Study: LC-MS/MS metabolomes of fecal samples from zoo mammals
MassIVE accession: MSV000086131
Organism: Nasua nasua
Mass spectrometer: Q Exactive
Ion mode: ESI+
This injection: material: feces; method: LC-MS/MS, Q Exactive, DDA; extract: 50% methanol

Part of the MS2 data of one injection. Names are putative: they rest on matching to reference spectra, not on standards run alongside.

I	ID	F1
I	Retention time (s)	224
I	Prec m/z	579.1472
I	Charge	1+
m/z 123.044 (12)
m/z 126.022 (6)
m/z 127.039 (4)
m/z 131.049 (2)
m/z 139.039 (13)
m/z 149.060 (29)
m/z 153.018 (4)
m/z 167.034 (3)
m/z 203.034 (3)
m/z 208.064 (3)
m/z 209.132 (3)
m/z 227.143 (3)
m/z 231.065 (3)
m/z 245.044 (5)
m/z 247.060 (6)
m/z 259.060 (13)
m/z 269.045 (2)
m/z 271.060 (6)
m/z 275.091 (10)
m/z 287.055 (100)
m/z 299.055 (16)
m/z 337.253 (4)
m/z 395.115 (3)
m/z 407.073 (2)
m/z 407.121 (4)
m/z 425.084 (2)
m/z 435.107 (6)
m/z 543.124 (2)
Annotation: Ion C30H27O12+, likely [M+H]+ of C30H26O12; structure open. Likely class: Flavonoids.
Assigned peaks: 435.107 C24H19O8+ loss of C6H8O4; 299.055 C16H11O6+; 287.055 C15H11O6+; 275.091 C15H15O5+; 271.060 C15H11O5+; 259.060 C14H11O5+; 247.060 C13H11O5+; 245.044 C13H9O5+; 153.018 C7H5O4+; 149.060 C9H9O2+; 139.039 C7H7O3+; 123.044 C7H7O2+

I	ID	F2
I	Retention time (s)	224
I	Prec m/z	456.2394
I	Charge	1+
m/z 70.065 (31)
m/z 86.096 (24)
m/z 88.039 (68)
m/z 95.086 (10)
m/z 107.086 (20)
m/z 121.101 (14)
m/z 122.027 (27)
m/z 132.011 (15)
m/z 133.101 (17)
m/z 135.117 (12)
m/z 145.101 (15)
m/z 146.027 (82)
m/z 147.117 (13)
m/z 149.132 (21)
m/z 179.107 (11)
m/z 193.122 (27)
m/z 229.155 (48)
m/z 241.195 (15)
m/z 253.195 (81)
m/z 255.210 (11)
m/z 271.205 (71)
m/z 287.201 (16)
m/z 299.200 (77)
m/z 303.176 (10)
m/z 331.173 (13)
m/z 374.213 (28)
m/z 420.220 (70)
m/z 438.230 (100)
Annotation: Composition C23H38NO6S+; not identified further.
Assigned peaks: 438.230 C23H36NO5S+ loss of H2O; 420.220 C23H34NO4S+ loss of 2 H2O; 331.173 C20H27O2S+ loss of C3H11NO4; 299.200 C20H27O2+ loss of C3H11NO4S; 287.201 C19H27O2+ loss of C4H11NO4S; 271.205 C19H27O+ loss of C4H11NO5S; 255.210 C19H27+; 253.195 C19H25+; 241.195 C18H25+; 193.122 C12H17O2+; 179.107 C11H15O2+; 149.132 C11H17+; 147.117 C11H15+; 146.027 C5H8NO2S+; 145.101 C11H13+; 135.117 C10H15+; 133.101 C10H13+; 132.011 C4H6NO2S+; 122.027 C3H8NO2S+; 121.101 C9H13+; 107.086 C8H11+; 95.086 C7H11+; 88.039 C3H6NO2+; 86.096 C5H12N+; 70.065 C4H8N+

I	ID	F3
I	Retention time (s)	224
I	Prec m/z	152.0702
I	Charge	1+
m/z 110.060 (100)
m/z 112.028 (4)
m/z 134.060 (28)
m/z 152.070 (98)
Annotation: Ion C8H10NO2+, likely [M+H]+ of C8H9NO2; structure open.
Candidates for C8H9NO2 [M+H]+, with the chance of each: Acetaminophen, CC(=O)Nc1ccc(O)cc1: 0.44; 3-Acetamidophenol, CC(=O)Nc1cccc(O)c1: 0.08; N-(6-hydroxycyclohexa-1,2,5-trien-1-yl)acetamide, CC(=O)NC1=C=CCC=C1O: 0.04; none of these: 0.44
Assigned peaks: 152.070 precursor; 134.060 C8H8NO+ loss of H2O; 110.060 C6H8NO+ loss of C2H2O

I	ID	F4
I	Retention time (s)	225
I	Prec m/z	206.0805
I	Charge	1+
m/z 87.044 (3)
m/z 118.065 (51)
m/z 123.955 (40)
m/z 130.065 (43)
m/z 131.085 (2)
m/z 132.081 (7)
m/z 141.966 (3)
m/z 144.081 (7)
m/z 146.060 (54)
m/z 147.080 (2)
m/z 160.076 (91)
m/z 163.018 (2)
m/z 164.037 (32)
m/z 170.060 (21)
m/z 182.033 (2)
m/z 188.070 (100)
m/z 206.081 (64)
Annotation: Level 2: Indolelactic acid | C11H11NO3 | [M+H]+ | O=C(O)C(O)Cc1c[nH]c2ccccc12. Class: Indoles and derivatives.
Assigned peaks: 206.081 precursor; 188.070 C11H10NO2+ loss of H2O; 170.060 C11H8NO+ loss of 2 H2O; 160.076 C10H10NO+ loss of CH2O2; 146.060 C9H8NO+ loss of C2H4O2; 144.081 C10H10N+ loss of CH2O3; 132.081 C9H10N+ from *Cc1c[nH]c2ccccc12; 130.065 C9H8N+ indolylmethyl (quinolinium); 118.065 C8H8N+ from *c1c[nH]c2ccccc12

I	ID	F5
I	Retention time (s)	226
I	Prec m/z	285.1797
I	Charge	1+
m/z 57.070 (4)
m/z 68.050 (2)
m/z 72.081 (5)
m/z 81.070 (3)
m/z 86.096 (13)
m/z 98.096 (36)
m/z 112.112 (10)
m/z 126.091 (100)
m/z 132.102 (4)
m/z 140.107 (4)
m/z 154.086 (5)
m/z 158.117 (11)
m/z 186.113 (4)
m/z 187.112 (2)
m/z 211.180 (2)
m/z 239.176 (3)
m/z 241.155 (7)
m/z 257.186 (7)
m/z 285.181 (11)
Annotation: Composition C14H25N2O4+; not identified further.
Assigned peaks: 285.181 precursor; 257.186 C13H25N2O3+ loss of CO; 241.155 C12H21N2O3+ loss of C2H4O; 158.117 C8H16NO2+ loss of C6H9NO2; 154.086 C8H12NO2+ loss of C6H13NO2; 132.102 C6H14NO2+ loss of C8H11NO2; 126.091 C7H12NO+ loss of C7H13NO3; 112.112 C7H14N+ loss of C7H11NO4; 98.096 C6H12N+ loss of C8H13NO4; 86.096 C5H12N+ loss of C9H13NO4; 72.081 C4H10N+

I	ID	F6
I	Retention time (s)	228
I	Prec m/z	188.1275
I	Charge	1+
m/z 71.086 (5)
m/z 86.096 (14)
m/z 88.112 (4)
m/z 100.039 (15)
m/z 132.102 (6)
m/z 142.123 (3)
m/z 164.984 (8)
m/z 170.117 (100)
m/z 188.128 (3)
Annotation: Ion C9H18NO3+, likely [M+H]+ of C9H17NO3; structure open. Likely class: Fatty Acyls.
Candidates for C9H17NO3 [M+H]+, with the chance of each: 4-oxo-4-(pentylamino)butanoic acid, CCCCCNC(=O)CCC(=O)O: 0.41; none of these: 0.59
Assigned peaks: 188.128 precursor; 170.117 C9H16NO2+ loss of H2O; 132.102 C6H14NO2+ loss of C3H4O; 100.039 C4H6NO2+ loss of C5H12O; 88.112 C5H14N+ loss of C4H4O3; 86.096 C5H12N+ loss of C4H6O3; 71.086 C5H11+ loss of C4H7NO3

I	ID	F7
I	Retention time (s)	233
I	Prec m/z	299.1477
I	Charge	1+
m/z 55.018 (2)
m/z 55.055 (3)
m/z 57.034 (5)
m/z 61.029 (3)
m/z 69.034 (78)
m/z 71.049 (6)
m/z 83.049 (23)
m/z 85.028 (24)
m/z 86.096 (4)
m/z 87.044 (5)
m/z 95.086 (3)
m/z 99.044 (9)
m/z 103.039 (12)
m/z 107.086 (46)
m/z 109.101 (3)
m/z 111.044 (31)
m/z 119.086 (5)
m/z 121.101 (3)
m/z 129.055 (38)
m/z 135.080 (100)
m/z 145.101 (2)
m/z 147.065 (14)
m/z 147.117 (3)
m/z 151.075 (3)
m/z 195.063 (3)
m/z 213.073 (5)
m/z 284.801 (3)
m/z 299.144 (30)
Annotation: Ion C15H23O6+, likely [M+H]+ of C15H22O6; structure open.
Candidates for C15H22O6 [M+H]+, with the chance of each: Cc1ccc(C2OCC(O)C(C(O)C(O)CO)O2)cc1C: 0.14; Cc1ccc(C2OC(CO)C(O)C(C(O)CO)O2)cc1C: 0.11; Cc1ccc(C2OCC(O)C(C(O)C(O)CO)O2)c(C)c1: 0.05; none of these: 0.70
Assigned peaks: 147.065 C6H11O4+ loss of C9H12O2; 135.080 C9H11O+ loss of C6H12O5; 129.055 C6H9O3+ loss of C9H14O3; 119.086 C9H11+ loss of C6H12O6; 111.044 C6H7O2+ loss of C9H16O4; 107.086 C8H11+ loss of C7H12O6; 103.039 C4H7O3+ loss of C11H16O3; 99.044 C5H7O2+; 87.044 C4H7O2+; 85.028 C4H5O2+; 83.049 C5H7O+; 71.049 C4H7O+; 69.034 C4H5O+; 57.034 C3H5O+

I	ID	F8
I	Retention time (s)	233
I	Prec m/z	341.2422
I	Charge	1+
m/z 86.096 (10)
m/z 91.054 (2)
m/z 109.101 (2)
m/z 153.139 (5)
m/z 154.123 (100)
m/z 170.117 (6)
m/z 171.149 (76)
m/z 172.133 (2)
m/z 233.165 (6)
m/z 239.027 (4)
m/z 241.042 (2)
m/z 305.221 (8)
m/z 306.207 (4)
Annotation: Ion C18H33N2O4+, likely [M+H]+ of C18H32N2O4; structure open.
Assigned peaks: 306.207 C18H28NO3+ loss of H2O + NH3; 305.221 C18H29N2O2+ loss of 2 H2O; 171.149 C9H19N2O+ loss of C9H14O3; 170.117 C9H16NO2+ loss of C9H17NO2; 154.123 C9H16NO+ loss of C9H17NO3; 153.139 C9H17N2+ loss of C9H16O4; 86.096 C5H12N+

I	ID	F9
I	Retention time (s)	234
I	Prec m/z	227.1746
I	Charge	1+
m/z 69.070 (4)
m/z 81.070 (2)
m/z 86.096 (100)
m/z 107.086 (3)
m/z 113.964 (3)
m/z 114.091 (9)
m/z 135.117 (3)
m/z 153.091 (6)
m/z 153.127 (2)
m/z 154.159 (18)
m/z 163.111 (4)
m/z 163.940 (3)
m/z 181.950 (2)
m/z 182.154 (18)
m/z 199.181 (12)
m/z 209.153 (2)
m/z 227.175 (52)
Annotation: Ion C12H23N2O2+, likely [M+H]+ of C12H22N2O2; structure open. Likely class: Carboxylic acids and derivatives.
Candidates for C12H22N2O2 [M+H]+, with the chance of each: Cyclo(L-leucyl-leucyl), CC(C)CC1NC(=O)C(CC(C)C)NC1=O: 0.51; Cyclo-(Leu-Ile), CCC(C)C1N=C(O)C(CC(C)C)N=C1O: 0.04; none of these: 0.45
Assigned peaks: 227.175 precursor; 199.181 C11H23N2O+ loss of CO; 182.154 C11H20NO+ loss of CH3NO; 154.159 C10H20N+ loss of C2H3NO2; 153.091 C9H13O2+ loss of C3H10N2; 114.091 C6H12NO+ loss of C6H11NO; 86.096 C5H12N+ loss of C7H11NO2

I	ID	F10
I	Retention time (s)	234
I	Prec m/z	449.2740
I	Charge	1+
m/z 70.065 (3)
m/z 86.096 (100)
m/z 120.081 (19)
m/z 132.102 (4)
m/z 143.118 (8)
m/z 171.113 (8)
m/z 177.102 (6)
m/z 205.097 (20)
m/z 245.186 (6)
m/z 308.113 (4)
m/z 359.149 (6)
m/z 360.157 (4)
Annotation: Ion C23H37N4O5+, likely [M+H]+ of C23H36N4O5; structure open.
Assigned peaks: 245.186 C12H25N2O3+; 205.097 C11H13N2O2+; 177.102 C10H13N2O+; 171.113 C8H15N2O2+; 143.118 C7H15N2O+; 132.102 C6H14NO2+; 120.081 C8H10N+; 86.096 C5H12N+

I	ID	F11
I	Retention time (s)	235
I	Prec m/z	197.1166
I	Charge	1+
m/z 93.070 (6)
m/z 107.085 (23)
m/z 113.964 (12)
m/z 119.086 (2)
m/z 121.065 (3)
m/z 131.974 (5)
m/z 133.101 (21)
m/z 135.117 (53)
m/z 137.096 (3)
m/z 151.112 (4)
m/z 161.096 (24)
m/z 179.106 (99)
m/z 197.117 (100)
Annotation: Loliolide, C11H16O3, [M+H]+, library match (level 2). SMILES CC1(C)CC(O)CC2(C)OC(=O)C=C12 Isomers are not excluded. (Organoheterocyclic compounds / Benzofurans).
Assigned peaks: 197.117 precursor; 179.106 C11H15O2+ loss of H2O; 161.096 C11H13O+ loss of 2 H2O; 151.112 C10H15O+ loss of CH2O2; 137.096 C9H13O+ loss of C2H4O2; 135.117 C10H15+ loss of CH2O3; 133.101 C10H13+ loss of CH2O2 + H2O; 121.065 C8H9O+ loss of C3H8O2; 119.086 C9H11+ loss of C2H6O3; 107.085 C8H11+ loss of C3H6O3; 93.070 C7H9+ loss of C4H8O3

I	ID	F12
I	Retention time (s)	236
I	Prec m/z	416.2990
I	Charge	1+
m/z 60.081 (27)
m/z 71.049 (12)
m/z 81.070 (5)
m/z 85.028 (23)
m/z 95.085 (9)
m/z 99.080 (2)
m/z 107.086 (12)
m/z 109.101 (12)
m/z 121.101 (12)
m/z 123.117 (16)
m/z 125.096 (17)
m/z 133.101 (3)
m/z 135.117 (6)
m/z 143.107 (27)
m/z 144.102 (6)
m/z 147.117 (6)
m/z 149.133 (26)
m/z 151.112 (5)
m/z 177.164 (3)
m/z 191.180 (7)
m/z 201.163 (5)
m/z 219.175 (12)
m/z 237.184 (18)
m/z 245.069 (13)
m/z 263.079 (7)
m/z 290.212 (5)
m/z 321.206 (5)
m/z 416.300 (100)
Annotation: Lipid: CAR 15:1;O2 (C22H41NO6, [M+H]+).
Assigned peaks: 416.300 precursor; 321.206 C19H29O4+ loss of C3H13NO2; 237.184 C15H25O2+ loss of C7H17NO4; 219.175 C15H23O+ loss of C7H19NO5; 201.163 C15H21+; 191.180 C14H23+; 177.164 C13H21+; 151.112 C10H15O+; 149.133 C11H17+; 147.117 C11H15+; 144.102 C7H14NO2+; 143.107 C8H15O2+; 135.117 C10H15+; 133.101 C10H13+; 125.096 C8H13O+; 123.117 C9H15+; 121.101 C9H13+; 109.101 C8H13+; 107.086 C8H11+; 99.080 C6H11O+; 95.085 C7H11+; 85.028 C4H5O2+; 81.070 C6H9+; 71.049 C4H7O+; 60.081 C3H10N+

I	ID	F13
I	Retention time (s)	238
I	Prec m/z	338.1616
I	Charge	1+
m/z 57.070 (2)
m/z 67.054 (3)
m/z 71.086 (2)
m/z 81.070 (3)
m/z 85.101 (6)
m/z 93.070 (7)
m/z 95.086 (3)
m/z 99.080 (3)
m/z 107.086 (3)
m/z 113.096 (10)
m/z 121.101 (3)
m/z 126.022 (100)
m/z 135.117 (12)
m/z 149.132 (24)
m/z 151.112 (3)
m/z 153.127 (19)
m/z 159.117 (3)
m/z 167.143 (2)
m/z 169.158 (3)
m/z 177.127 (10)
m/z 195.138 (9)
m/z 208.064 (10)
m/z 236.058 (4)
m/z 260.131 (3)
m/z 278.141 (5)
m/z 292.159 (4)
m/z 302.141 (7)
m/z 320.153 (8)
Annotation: Best ion formula, uncertain: C14H28NO6S+.
Assigned peaks: 320.153 C14H26NO5S+ loss of H2O; 302.141 C14H24NO4S+ loss of 2 H2O; 208.064 C7H14NO4S+ loss of C7H14O2; 195.138 C12H19O2+ loss of C2H9NO4S; 177.127 C12H17O+ loss of C2H11NO5S; 153.127 C10H17O+ loss of C4H11NO5S; 149.132 C11H17+ loss of C3H11NO6S; 135.117 C10H15+; 126.022 C2H8NO3S+; 113.096 C7H13O+; 93.070 C7H9+; 85.101 C6H13+

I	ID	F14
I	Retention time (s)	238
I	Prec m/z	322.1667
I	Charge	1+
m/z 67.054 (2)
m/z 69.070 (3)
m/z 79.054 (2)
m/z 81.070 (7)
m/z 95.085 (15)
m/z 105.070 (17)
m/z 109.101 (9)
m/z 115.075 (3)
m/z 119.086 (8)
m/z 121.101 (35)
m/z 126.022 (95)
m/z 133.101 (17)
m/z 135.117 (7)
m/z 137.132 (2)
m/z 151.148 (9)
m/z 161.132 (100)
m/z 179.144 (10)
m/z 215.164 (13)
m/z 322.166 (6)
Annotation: Ion C14H28NO5S+, likely [M+H]+ of C14H27NO5S; structure open. Likely class: Fatty Acyls.
Candidates for C14H27NO5S [M+H]+, with the chance of each: CC(=O)CCCCCCCCCC(=O)NCCS(=O)(=O)O (in silico): 0.17; none of these: 0.83
Assigned peaks: 322.166 precursor; 215.164 C12H23O3+ loss of C2H5NO2S; 161.132 C12H17+ loss of C2H11NO5S; 151.148 C11H19+ loss of C3H9NO5S; 135.117 C10H15+ loss of C4H13NO5S; 133.101 C10H13+ loss of C4H15NO5S; 126.022 C2H8NO3S+ loss of C12H20O2; 121.101 C9H13+; 119.086 C9H11+; 109.101 C8H13+; 105.070 C8H9+; 95.085 C7H11+; 81.070 C6H9+

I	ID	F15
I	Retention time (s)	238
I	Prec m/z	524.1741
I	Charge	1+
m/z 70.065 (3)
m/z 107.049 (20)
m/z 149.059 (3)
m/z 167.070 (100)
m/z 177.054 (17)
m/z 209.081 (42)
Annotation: Best ion formula, uncertain: C24H30NO12+.
Assigned peaks: 209.081 C11H13O4+; 177.054 C10H9O3+; 167.070 C9H11O3+; 107.049 C7H7O+

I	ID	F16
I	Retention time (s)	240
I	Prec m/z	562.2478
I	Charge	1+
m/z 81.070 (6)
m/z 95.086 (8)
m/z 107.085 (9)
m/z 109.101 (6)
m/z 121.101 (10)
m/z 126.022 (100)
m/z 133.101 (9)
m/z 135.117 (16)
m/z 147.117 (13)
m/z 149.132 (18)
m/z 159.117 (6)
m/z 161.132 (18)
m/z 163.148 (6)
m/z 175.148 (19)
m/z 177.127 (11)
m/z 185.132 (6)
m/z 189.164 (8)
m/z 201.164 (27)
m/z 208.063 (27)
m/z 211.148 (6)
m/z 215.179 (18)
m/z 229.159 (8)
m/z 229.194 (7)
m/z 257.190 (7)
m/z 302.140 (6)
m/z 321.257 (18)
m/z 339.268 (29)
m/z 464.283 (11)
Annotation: Composition C26H44NO8S2+; not identified further. Likely class: Steroids and steroid derivatives.
Assigned peaks: 464.283 C26H42NO4S+ loss of H2O4S; 339.268 C24H35O+; 321.257 C24H33+; 257.190 C18H25O+; 229.194 C17H25+; 229.159 C16H21O+; 215.179 C16H23+; 211.148 C16H19+; 208.063 C7H14NO4S+; 201.164 C15H21+; 189.164 C14H21+; 185.132 C14H17+; 177.127 C12H17O+; 175.148 C13H19+; 163.148 C12H19+; 161.132 C12H17+; 159.117 C12H15+; 149.132 C11H17+; 147.117 C11H15+; 135.117 C10H15+; 133.101 C10H13+; 126.022 C2H8NO3S+; 121.101 C9H13+; 109.101 C8H13+; 107.085 C8H11+; 95.086 C7H11+; 81.070 C6H9+

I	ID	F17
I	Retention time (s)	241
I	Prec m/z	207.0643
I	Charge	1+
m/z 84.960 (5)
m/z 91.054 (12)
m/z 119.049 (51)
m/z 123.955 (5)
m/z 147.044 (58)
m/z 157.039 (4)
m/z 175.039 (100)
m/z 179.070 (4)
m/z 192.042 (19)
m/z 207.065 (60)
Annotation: Sinapic acid, C11H12O5, [M+H-H2O]+, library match (level 2). SMILES COc1cc(C=CC(=O)O)cc(OC)c1O Isomers are not excluded. Class: Cinnamic acids and derivatives.
Assigned peaks: 207.065 precursor; 192.042 C10H8O4+•; 179.070 C10H11O3+ loss of CO; 175.039 C10H7O3+ loss of CH4O; 147.044 C9H7O2+ coumaroyl acylium; 119.049 C8H7O+ loss of C3H4O3; 91.054 C7H7+ benzyl/tropylium

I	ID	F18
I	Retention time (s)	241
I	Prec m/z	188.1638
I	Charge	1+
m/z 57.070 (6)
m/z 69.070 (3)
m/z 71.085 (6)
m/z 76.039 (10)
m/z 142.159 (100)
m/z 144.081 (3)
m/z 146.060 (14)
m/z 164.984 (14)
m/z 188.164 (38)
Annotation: Ion C10H22NO2+, likely [M+H]+ of C10H21NO2; structure open. Likely class: Carboxylic acids and derivatives.
Candidates for C10H21NO2 [M+H]+, with the chance of each: 2-(octylamino)acetic acid, CCCCCCCCNCC(=O)O: 0.24; none of these: 0.76
Assigned peaks: 188.164 precursor; 142.159 C9H20N+ loss of CH2O2; 76.039 C2H6NO2+ loss of C8H16; 71.085 C5H11+ loss of C5H11NO2; 57.070 C4H9+ loss of C6H13NO2

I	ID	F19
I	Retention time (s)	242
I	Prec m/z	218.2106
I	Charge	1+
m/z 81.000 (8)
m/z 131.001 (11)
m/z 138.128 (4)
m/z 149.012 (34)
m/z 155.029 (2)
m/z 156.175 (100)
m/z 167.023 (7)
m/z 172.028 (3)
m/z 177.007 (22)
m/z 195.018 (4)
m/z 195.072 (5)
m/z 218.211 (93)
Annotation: Ion C12H28NO2+, likely [M+H]+ of C12H27NO2; structure open.
Candidates for C12H27NO2 [M+H]+, with the chance of each: 2-[2-(octylamino)ethoxy]ethanol, CCCCCCCCNCCOCCO: 0.29; none of these: 0.71
Assigned peaks: 218.211 precursor; 156.175 C10H22N+ loss of C2H6O2; 138.128 C9H16N+ loss of C3H12O2

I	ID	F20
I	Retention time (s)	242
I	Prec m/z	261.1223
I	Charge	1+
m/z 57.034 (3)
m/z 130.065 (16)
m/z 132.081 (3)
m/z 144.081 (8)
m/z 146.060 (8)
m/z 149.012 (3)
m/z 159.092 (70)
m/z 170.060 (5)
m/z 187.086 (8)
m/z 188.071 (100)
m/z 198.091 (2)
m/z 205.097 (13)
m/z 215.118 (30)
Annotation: Ion C14H17N2O3+, likely [M+H]+ of C14H16N2O3; structure open. Likely class: Carboxylic acids and derivatives.
Candidates for C14H16N2O3 [M+H]+, with the chance of each: 3-(1H-indol-3-yl)-2-(propanoylamino)propanoic acid, CCC(=O)NC(Cc1c[nH]c2ccccc12)C(=O)O (in silico): 0.12; none of these: 0.88
Assigned peaks: 215.118 C13H15N2O+ loss of CH2O2; 205.097 C11H13N2O2+ loss of C3H4O; 188.071 C11H10NO2+ loss of C3H7NO; 187.086 C11H11N2O+ loss of C3H6O2; 170.060 C11H8NO+ loss of C3H9NO2; 159.092 C10H11N2+ loss of C4H6O3; 146.060 C9H8NO+ loss of C5H9NO2; 144.081 C10H10N+ loss of C4H7NO3; 130.065 C9H8N+ loss of C5H9NO3
